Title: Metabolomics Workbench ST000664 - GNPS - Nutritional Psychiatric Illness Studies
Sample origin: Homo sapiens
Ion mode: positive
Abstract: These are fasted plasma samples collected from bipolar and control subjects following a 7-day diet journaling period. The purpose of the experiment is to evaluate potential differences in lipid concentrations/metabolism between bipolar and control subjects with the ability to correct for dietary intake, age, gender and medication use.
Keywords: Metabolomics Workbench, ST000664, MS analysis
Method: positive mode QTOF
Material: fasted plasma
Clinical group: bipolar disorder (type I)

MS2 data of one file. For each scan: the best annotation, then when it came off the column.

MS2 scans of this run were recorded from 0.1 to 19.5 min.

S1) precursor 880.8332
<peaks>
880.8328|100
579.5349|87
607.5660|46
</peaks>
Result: Likely formula C55H106O6 ([M+NH4]+, ion C55H110NO6+). Likely class: Glycerolipids. It comes off at 851 s.
Fragment ions: m/z 880.8328 C55H110NO6+ precursor | m/z 607.5660 C39H75O4+ | m/z 579.5349 C37H71O4+

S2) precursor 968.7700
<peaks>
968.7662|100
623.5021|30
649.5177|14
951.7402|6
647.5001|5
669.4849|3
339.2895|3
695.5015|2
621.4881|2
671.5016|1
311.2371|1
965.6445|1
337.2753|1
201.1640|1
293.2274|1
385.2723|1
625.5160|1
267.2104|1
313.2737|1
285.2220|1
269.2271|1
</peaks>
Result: Likely formula C63H98O6 ([M+NH4]+, ion C63H102NO6+). It comes off at 598 s.
Fragment ions: m/z 968.7662 C63H102NO6+ precursor | m/z 951.7402 C63H99O6+ loss of NH3 | m/z 695.5015 C47H67O4+ | m/z 671.5016 C45H67O4+ | m/z 669.4849 C45H65O4+ | m/z 649.5177 C43H69O4+ | m/z 647.5001 C43H67O4+ | m/z 623.5021 C41H67O4+ | m/z 621.4881 C41H65O4+ | m/z 339.2895 C21H39O3+ | m/z 311.2371 C22H31O+

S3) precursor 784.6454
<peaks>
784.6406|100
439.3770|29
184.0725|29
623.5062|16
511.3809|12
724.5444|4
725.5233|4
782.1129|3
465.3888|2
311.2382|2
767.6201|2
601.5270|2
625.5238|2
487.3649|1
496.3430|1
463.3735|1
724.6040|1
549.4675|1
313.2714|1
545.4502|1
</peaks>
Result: [M+NH4]+ of TG 46:6, C49H82O6 (rule-based lipid annotation). It comes off at 554 s.
Fragment ions: m/z 784.6406 C49H86NO6+ precursor | m/z 767.6201 C49H83O6+ loss of NH3 | m/z 625.5238 C41H69O4+ | m/z 623.5062 C41H67O4+ | m/z 549.4675 C38H61O2+ | m/z 511.3809 C33H51O4+ | m/z 439.3770 C27H51O4+ | m/z 311.2382 C22H31O+

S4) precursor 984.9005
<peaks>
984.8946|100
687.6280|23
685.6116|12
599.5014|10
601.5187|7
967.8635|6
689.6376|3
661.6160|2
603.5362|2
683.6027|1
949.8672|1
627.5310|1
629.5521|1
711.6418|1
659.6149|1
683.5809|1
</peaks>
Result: Ion formula C63H118NO6+; adduct and structure open. It comes off at 672 s.
Fragment ions: m/z 984.8946 C63H118NO6+ precursor | m/z 689.6376 C44H83NO4+• | m/z 687.6280 C45H83O4+ | m/z 685.6116 C45H81O4+ | m/z 683.6027 C45H79O4+ | m/z 661.6160 C43H81O4+ | m/z 603.5362 C39H71O4+ | m/z 601.5187 C39H69O4+ | m/z 599.5014 C39H67O4+

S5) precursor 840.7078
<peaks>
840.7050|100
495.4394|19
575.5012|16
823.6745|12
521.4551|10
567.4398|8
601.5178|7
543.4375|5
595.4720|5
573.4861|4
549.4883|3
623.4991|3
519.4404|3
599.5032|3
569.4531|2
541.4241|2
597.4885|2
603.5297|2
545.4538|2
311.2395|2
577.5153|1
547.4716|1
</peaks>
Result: Ion formula C53H94NO6+; adduct and structure open. It comes off at 587 s.
Fragment ions: m/z 840.7050 C53H94NO6+ precursor | m/z 601.5178 C39H69O4+ | m/z 599.5032 C39H67O4+ | m/z 597.4885 C39H65O4+ | m/z 595.4720 C39H63O4+ | m/z 575.5012 C37H67O4+ | m/z 573.4861 C37H65O4+ | m/z 567.4398 C37H59O4+ | m/z 549.4883 C35H65O4+ | m/z 547.4716 C35H63O4+ | m/z 545.4538 C35H61O4+ | m/z 541.4241 C35H57O4+ | m/z 521.4551 C33H61O4+ | m/z 519.4404 C33H59O4+ | m/z 495.4394 C31H59O4+ | m/z 311.2395 C22H31O+

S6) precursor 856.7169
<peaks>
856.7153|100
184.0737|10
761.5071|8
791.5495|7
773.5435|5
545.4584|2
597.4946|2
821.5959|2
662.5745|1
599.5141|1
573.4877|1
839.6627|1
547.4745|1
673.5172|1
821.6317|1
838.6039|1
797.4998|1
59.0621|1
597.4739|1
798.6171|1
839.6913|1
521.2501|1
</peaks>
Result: Lipid: PC O-42:2 (C50H98NO7P, [M+H]+). It comes off at 552 s.
Fragment ions: m/z 856.7153 C50H99NO7P+ precursor | m/z 839.6913 C50H96O7P+ loss of NH3 | m/z 673.5172 C38H74O7P+ | m/z 547.4745 C35H63O4+ | m/z 184.0737 C5H15NO4P+

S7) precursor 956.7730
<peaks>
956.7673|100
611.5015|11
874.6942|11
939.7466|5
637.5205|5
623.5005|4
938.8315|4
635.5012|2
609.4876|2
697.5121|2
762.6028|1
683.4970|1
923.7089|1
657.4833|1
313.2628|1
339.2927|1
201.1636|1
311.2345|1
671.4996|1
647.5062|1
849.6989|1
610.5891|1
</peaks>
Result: Ion formula C62H102NO6+; adduct and structure open. It comes off at 598 s.
Fragment ions: m/z 956.7673 C62H102NO6+ precursor | m/z 939.7466 C62H99O6+ loss of NH3 | m/z 874.6942 C56H92NO6+ loss of C6H10 | m/z 849.6989 C55H93O6+ | m/z 762.6028 C49H80NO5+ | m/z 697.5121 C46H67NO4+• | m/z 647.5062 C43H67O4+ | m/z 637.5205 C42H69O4+ | m/z 635.5012 C42H67O4+ | m/z 623.5005 C41H67O4+ | m/z 611.5015 C40H67O4+ | m/z 609.4876 C40H65O4+ | m/z 201.1636 C15H21+

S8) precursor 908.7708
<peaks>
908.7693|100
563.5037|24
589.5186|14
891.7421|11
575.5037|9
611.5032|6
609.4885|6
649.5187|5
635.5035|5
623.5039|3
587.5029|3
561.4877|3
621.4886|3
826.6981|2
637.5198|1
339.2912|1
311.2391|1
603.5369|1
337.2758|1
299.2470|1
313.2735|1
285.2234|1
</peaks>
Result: Lipid: TG 55:7 (C58H98O6, [M+NH4]+). Only the total of carbons and double bonds is known. It comes off at 610 s.
Fragment ions: m/z 908.7693 C58H102NO6+ precursor | m/z 891.7421 C58H99O6+ loss of NH3 | m/z 826.6981 C52H92NO6+ loss of C6H10 | m/z 649.5187 C43H69O4+ | m/z 637.5198 C42H69O4+ | m/z 635.5035 C42H67O4+ | m/z 623.5039 C41H67O4+ | m/z 621.4886 C41H65O4+ | m/z 611.5032 C40H67O4+ | m/z 609.4885 C40H65O4+ | m/z 603.5369 C39H71O4+ | m/z 589.5186 C38H69O4+ | m/z 587.5029 C38H67O4+ | m/z 575.5037 C37H67O4+ | m/z 563.5037 C36H67O4+ | m/z 561.4877 C36H65O4+ | m/z 339.2912 C21H39O3+ | m/z 337.2758 C21H37O3+ | m/z 311.2391 C22H31O+

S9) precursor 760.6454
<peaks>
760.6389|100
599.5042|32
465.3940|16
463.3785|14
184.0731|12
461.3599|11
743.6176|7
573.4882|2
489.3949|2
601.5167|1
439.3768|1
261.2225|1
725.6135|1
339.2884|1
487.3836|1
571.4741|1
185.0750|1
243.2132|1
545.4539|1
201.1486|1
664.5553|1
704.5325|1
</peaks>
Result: Level 3: TG 44:4 | C47H82O6 | [M+NH4]+. Only the total of carbons and double bonds is known. It comes off at 549 s.
Fragment ions: m/z 760.6389 C47H86NO6+ precursor | m/z 743.6176 C47H83O6+ loss of NH3 | m/z 601.5167 C39H69O4+ | m/z 599.5042 C39H67O4+ | m/z 573.4882 C37H65O4+ | m/z 489.3949 C31H53O4+ | m/z 465.3940 C29H53O4+ | m/z 463.3785 C29H51O4+

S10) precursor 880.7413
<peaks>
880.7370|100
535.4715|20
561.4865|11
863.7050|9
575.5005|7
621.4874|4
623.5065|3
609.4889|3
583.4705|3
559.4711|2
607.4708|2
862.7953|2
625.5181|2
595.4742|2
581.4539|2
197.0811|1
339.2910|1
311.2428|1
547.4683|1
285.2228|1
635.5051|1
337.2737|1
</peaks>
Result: Ion formula C56H98NO6+; adduct and structure open. Likely class: Glycerolipids. It comes off at 597 s.
Fragment ions: m/z 880.7370 C56H98NO6+ precursor | m/z 635.5051 C42H67O4+ | m/z 625.5181 C41H69O4+ | m/z 623.5065 C41H67O4+ | m/z 621.4874 C41H65O4+ | m/z 609.4889 C40H65O4+ | m/z 607.4708 C40H63O4+ | m/z 595.4742 C39H63O4+ | m/z 583.4705 C38H63O4+ | m/z 581.4539 C38H61O4+ | m/z 575.5005 C37H67O4+ | m/z 561.4865 C36H65O4+ | m/z 559.4711 C36H63O4+ | m/z 535.4715 C34H63O4+ | m/z 339.2910 C21H39O3+ | m/z 285.2228 C20H29O+ | m/z 197.0811 C10H13O4+

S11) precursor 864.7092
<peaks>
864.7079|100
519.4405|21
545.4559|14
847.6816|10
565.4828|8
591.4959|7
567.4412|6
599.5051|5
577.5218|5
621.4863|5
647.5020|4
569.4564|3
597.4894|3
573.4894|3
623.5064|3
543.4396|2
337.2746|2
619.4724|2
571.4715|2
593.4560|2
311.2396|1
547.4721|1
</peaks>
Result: Level 3: TG 52:8 | C55H90O6 | [M+NH4]+. It comes off at 575 s.
Fragment ions: m/z 864.7079 C55H94NO6+ precursor | m/z 847.6816 C55H91O6+ loss of NH3 | m/z 647.5020 C43H67O4+ | m/z 623.5064 C41H67O4+ | m/z 621.4863 C41H65O4+ | m/z 619.4724 C41H63O4+ | m/z 599.5051 C39H67O4+ | m/z 597.4894 C39H65O4+ | m/z 593.4560 C39H61O4+ | m/z 591.4959 C37H67O5+ | m/z 577.5218 C37H69O4+ | m/z 573.4894 C37H65O4+ | m/z 571.4715 C37H63O4+ | m/z 569.4564 C37H61O4+ | m/z 567.4412 C37H59O4+ | m/z 565.4828 C35H65O5+ | m/z 547.4721 C35H63O4+ | m/z 545.4559 C35H61O4+ | m/z 543.4396 C35H59O4+ | m/z 519.4405 C33H59O4+ | m/z 337.2746 C21H37O3+ | m/z 311.2396 C22H31O+

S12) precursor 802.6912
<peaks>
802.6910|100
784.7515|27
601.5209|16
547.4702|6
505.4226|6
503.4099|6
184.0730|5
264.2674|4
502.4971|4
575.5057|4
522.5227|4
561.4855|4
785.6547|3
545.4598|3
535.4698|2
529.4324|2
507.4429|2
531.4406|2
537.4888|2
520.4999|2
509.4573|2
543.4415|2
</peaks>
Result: [M+NH4]+ of TG 47:4, C50H88O6 (rule-based lipid annotation). Sum composition; the individual chains are not resolved. It comes off at 581 s.
Fragment ions: m/z 802.6910 C50H92NO6+ precursor | m/z 601.5209 C39H69O4+ | m/z 575.5057 C37H67O4+ | m/z 561.4855 C36H65O4+ | m/z 547.4702 C35H63O4+ | m/z 545.4598 C35H61O4+ | m/z 543.4415 C35H59O4+ | m/z 537.4888 C34H65O4+ | m/z 535.4698 C34H63O4+ | m/z 531.4406 C34H59O4+ | m/z 522.5227 C34H68NO2+ | m/z 509.4573 C32H61O4+ | m/z 507.4429 C32H59O4+ | m/z 505.4226 C32H57O4+ | m/z 503.4099 C32H55O4+ | m/z 502.4971 C34H64NO+ | m/z 264.2674 C18H34N+

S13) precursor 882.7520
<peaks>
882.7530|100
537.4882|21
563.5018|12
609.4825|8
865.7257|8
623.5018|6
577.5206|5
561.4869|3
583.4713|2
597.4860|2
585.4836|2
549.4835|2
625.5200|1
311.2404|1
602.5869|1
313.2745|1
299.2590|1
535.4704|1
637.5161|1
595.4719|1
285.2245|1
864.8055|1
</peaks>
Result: Level 3: TG 53:6 | C56H96O6 | [M+NH4]+. It comes off at 610 s.
Fragment ions: m/z 882.7530 C56H100NO6+ precursor | m/z 865.7257 C56H97O6+ loss of NH3 | m/z 637.5161 C42H69O4+ | m/z 625.5200 C41H69O4+ | m/z 623.5018 C41H67O4+ | m/z 602.5869 C40H76NO2+ | m/z 597.4860 C39H65O4+ | m/z 595.4719 C39H63O4+ | m/z 583.4713 C38H63O4+ | m/z 577.5206 C37H69O4+ | m/z 563.5018 C36H67O4+ | m/z 561.4869 C36H65O4+ | m/z 537.4882 C34H65O4+ | m/z 535.4704 C34H63O4+ | m/z 313.2745 C19H37O3+ | m/z 299.2590 C18H35O3+

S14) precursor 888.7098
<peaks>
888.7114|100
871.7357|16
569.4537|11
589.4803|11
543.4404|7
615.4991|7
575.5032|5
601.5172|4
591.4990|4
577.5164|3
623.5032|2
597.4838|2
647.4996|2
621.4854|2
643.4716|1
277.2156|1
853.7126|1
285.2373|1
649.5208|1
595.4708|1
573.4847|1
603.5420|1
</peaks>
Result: triacylglycerol; TG 54:10; C57H90O6; [M+NH4]+. It comes off at 572 s.
Fragment ions: m/z 888.7114 C57H94NO6+ precursor | m/z 649.5208 C43H69O4+ | m/z 643.4716 C43H63O4+ | m/z 623.5032 C41H67O4+ | m/z 621.4854 C41H65O4+ | m/z 615.4991 C39H67O5+ | m/z 601.5172 C39H69O4+ | m/z 595.4708 C39H63O4+ | m/z 591.4990 C37H67O5+ | m/z 589.4803 C37H65O5+ | m/z 577.5164 C37H69O4+ | m/z 575.5032 C37H67O4+ | m/z 573.4847 C37H65O4+ | m/z 569.4537 C37H61O4+ | m/z 543.4404 C35H59O4+ | m/z 277.2156 C18H29O2+

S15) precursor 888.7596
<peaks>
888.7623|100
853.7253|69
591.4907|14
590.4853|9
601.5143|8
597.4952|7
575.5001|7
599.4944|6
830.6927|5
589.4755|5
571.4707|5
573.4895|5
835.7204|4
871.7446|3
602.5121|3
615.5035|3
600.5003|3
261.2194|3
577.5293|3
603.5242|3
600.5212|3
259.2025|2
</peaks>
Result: Ion formula C55H102NO7+; adduct and structure open. Likely class: Glycerolipids. It comes off at 549 s.
Fragment ions: m/z 888.7623 C55H102NO7+ precursor | m/z 871.7446 C55H99O7+ loss of NH3 | m/z 853.7253 C55H97O6+ loss of H2O + NH3 | m/z 835.7204 C55H95O5+ loss of 2 H2O + NH3 | m/z 830.6927 C51H92NO7+ loss of C4H10 | m/z 615.5035 C39H67O5+ | m/z 591.4907 C36H65NO5+• | m/z 573.4895 C37H65O4+ | m/z 571.4707 C37H63O4+

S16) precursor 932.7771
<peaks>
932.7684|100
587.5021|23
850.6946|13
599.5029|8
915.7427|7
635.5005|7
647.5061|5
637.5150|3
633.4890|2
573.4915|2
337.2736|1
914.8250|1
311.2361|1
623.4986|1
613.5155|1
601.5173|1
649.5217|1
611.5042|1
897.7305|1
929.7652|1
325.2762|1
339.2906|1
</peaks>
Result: Ion formula C60H102NO6+; adduct and structure open. Likely class: Glycerolipids. It comes off at 600 s.
Fragment ions: m/z 932.7684 C60H102NO6+ precursor | m/z 915.7427 C60H99O6+ loss of NH3 | m/z 850.6946 C54H92NO6+ loss of C6H10 | m/z 649.5217 C43H69O4+ | m/z 647.5061 C43H67O4+ | m/z 635.5005 C42H67O4+ | m/z 633.4890 C42H65O4+ | m/z 611.5042 C40H67O4+ | m/z 601.5173 C39H69O4+ | m/z 599.5029 C39H67O4+ | m/z 587.5021 C38H67O4+ | m/z 337.2736 C21H37O3+ | m/z 311.2361 C22H31O+

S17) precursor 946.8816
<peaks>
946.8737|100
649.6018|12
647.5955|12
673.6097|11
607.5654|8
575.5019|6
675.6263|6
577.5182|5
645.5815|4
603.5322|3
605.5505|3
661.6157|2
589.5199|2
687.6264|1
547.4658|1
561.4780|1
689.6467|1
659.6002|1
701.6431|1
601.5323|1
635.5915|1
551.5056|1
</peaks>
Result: The ion is best explained as C60H116NO6+. It comes off at 677 s.
Fragment ions: m/z 946.8737 C60H116NO6+ precursor | m/z 701.6431 C46H85O4+ | m/z 689.6467 C45H85O4+ | m/z 687.6264 C45H83O4+ | m/z 675.6263 C44H83O4+ | m/z 673.6097 C44H81O4+ | m/z 661.6157 C43H81O4+ | m/z 659.6002 C43H79O4+ | m/z 647.5955 C42H79O4+ | m/z 645.5815 C42H77O4+ | m/z 607.5654 C39H75O4+ | m/z 605.5505 C39H73O4+ | m/z 603.5322 C39H71O4+ | m/z 589.5199 C38H69O4+ | m/z 577.5182 C37H69O4+ | m/z 575.5019 C37H67O4+ | m/z 551.5056 C35H67O4+

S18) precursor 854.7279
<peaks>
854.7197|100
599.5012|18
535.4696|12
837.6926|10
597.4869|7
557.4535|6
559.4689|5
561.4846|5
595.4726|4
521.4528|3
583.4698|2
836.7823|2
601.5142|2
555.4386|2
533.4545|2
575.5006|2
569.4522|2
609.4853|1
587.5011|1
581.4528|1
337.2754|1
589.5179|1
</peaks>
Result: Level 3: TG 51:6 | C54H92O6 | [M+NH4]+. It comes off at 589 s.
Fragment ions: m/z 854.7197 C54H96NO6+ precursor | m/z 837.6926 C54H93O6+ loss of NH3 | m/z 609.4853 C40H65O4+ | m/z 599.5012 C39H67O4+ | m/z 597.4869 C39H65O4+ | m/z 595.4726 C39H63O4+ | m/z 589.5179 C38H69O4+ | m/z 587.5011 C38H67O4+ | m/z 583.4698 C38H63O4+ | m/z 575.5006 C37H67O4+ | m/z 555.4386 C36H59O4+ | m/z 535.4696 C34H63O4+ | m/z 533.4545 C34H61O4+ | m/z 337.2754 C21H37O3+
